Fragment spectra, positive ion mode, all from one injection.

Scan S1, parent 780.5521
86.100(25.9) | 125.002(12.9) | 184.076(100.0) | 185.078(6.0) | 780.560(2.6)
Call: phosphatidylcholine; PC 36:5; C44H78NO8P; [M+H]+. It comes off at 4.9 min.
Peak assignments: 184.076 C12H10NO+; 780.560 precursor

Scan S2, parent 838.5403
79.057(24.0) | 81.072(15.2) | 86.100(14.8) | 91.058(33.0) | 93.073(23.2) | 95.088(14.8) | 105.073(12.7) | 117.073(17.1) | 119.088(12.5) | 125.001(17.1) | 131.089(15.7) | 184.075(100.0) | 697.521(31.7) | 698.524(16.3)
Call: Level 4: C49H77NO8P+. It comes off at 5.0 min.
Peak assignments: 125.001 C2H6O4P+; 697.521 C47H69O4+ (C2H8NO4P lost); 698.524 C43H73NO4P+ (C6H4O4 lost)

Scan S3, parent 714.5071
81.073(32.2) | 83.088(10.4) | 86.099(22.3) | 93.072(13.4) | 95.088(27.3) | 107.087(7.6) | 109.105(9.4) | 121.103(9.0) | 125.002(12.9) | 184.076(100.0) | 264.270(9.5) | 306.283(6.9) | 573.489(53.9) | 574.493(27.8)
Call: The ion is C39H73NO8P+. Likely class: Glycerophospholipids. (p = 0.98). It comes off at 5.0 min.
Peak assignments: 184.076 C12H10NO+; 264.270 C18H34N+; 573.489 C37H65O4+ (C2H8NO4P lost); 574.493 C33H69NO4P+ (C6H4O4 lost)

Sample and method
Organism: Mus musculus
MS platform: maXis
Material: ear tissue
Data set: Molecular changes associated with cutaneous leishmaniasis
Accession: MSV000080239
